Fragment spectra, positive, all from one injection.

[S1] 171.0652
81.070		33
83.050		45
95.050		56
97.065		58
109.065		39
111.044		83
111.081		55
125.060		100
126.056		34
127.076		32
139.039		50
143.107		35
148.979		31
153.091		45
Composition C8H11O4+; not identified further. (p = 1.00). RT 32 s.

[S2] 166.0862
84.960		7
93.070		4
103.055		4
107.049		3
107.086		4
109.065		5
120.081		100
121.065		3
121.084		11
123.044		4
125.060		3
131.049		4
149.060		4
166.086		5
C9H11NO2, [M+H]+: Phenylalanine or an isomer (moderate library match). C(=O)(O)C(N)Cc1ccccc1. RT 39 s.

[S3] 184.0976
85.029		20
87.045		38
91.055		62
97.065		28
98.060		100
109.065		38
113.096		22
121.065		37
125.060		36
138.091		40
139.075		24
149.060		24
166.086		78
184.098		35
Composition C9H14NO3+; not identified further. (p = 1.00). RT 47 s.

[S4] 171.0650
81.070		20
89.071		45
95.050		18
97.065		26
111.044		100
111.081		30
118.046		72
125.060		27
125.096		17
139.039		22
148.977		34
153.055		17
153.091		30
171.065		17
Ion C8H11O4+, likely [M+H]+ of C8H10O4; structure open. (p = 0.96). RT 55 s.

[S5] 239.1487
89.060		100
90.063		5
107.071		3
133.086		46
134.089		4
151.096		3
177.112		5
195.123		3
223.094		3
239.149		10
Composition C10H23O6+; not identified further. Likely class: Organooxygen compounds. Possibly formed in the source. (p = 1.00). RT 57 s.

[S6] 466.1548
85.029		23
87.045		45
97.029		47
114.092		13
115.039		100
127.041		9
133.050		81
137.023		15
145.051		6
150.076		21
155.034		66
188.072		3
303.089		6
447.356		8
Composition C18H28NO13+; not identified further. (p = 1.00). RT 66 s.

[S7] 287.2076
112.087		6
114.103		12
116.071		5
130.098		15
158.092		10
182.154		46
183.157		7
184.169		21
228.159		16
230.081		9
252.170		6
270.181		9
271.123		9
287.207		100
Ion formula probably C13H27N4O3+. (p = 0.57). RT 69 s.

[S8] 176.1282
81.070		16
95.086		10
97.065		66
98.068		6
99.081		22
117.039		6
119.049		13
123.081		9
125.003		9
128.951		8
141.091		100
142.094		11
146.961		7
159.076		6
Ion C8H18NO3+, likely [M+NH4]+ of C8H14O3; structure open. (p = 0.94). RT 72 s.
Chance of each structure for C8H14O3 [M+NH4]+: 5% 5-ethyl-5-[(1R)-1-hydroxyethyl]oxolan-2-one, CCC1(C(C)O)CCC(=O)O1; 5% 4-ethyl-5-oxohexanoic acid, CCC(CCC(=O)O)C(C)=O; 4% 6-(1-hydroxyethyl)-5-methyloxan-2-one, CC(O)C1OC(=O)CCC1C; 86% other

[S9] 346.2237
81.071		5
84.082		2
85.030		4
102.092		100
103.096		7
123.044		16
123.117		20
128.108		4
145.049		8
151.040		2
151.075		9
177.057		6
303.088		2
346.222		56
Ion C17H32NO6+, likely [M+H]+ of C17H31NO6; structure open. (p = 0.95). RT 73 s.
Chance of each structure for C17H31NO6 [M+H]+: 16% CC1(C)CC(OC(=O)CCC(=O)OCCO)CC(C)(C)N1CCO (in silico); 5% CC1(C)CC(OCCOC(=O)CCC(=O)O)CC(C)(C)N1CCO (in silico); 79% other

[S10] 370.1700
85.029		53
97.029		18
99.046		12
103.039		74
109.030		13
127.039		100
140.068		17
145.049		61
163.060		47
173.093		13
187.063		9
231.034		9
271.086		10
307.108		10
Ion C14H28NO10+, likely [M+NH4]+ of C14H24O10; structure open. (p = 0.97). RT 73 s.
Chance of each structure for C14H24O10 [M+NH4]+: 23% CCOC1OC(COC(=O)CC(C)(O)CC(=O)O)C(O)C(O)C1O; 7% CCOC1OC(CO)C(OC(=O)CC(C)(O)CC(=O)O)C(O)C1O; 70% other

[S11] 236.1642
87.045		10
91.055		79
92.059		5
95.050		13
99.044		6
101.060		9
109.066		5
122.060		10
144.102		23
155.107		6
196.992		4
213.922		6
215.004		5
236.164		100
Composition C14H22NO2+; not identified further. (p = 0.99). RT 82 s.

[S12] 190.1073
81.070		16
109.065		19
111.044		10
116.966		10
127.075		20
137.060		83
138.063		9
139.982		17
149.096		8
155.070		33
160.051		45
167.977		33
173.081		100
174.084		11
Ion C8H16NO4+, likely [M+NH4]+ of C8H12O4; structure open. (p = 0.96). RT 83 s.

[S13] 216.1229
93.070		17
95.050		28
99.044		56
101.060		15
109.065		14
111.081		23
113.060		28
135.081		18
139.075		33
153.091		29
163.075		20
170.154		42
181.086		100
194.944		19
Composition C10H18NO4+; not identified further. Possibly formed in the source. (p = 1.00). RT 83 s.

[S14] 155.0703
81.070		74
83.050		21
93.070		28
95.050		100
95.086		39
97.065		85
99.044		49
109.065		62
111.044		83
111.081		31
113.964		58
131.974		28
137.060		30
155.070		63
Composition C8H11O3+; not identified further. (p = 1.00). RT 84 s.

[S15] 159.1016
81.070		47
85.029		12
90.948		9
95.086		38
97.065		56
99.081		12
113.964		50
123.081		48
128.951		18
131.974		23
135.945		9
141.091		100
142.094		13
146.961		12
Ion C8H15O3+, likely [M+H]+ of C8H14O3; structure open. (p = 0.97). RT 85 s.

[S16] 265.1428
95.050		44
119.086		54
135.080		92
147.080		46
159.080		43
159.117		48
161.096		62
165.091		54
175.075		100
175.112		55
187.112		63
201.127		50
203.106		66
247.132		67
Not annotated. RT 94 s.

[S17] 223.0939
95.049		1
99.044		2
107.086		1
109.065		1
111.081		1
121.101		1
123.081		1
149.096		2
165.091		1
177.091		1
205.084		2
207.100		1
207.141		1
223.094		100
Ion C10H16NaO4+, likely [M+Na]+ of C10H16O4; structure open. (p = 0.92). RT 95 s.

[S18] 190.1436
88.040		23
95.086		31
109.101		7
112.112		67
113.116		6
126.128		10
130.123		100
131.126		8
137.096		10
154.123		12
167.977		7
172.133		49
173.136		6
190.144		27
Ion C9H20NO3+, likely [M+H]+ of C9H19NO3; structure open. Likely class: Carboxylic acids and derivatives. (p = 1.00). RT 101 s.
Chance of each structure for C9H19NO3 [M+H]+: 13% CCCCCC(O)C(N)CC(=O)O (in silico); 87% other

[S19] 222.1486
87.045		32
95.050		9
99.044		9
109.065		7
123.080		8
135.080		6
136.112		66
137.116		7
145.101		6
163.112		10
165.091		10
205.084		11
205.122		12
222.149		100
Composition C13H20NO2+; not identified further. (p = 1.00). RT 110 s.

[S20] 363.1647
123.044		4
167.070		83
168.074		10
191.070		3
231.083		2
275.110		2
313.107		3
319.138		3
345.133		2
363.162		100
No annotation. RT 110 s.

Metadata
Source given for the study: drinking fountain
Acquired on: Q Exactive
Preparation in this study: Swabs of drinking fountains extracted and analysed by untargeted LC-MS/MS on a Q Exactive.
Material: drinking fountain swab
Setting: public drinking fountain
Dataset: Wide MS Course Human Habitat Group 5
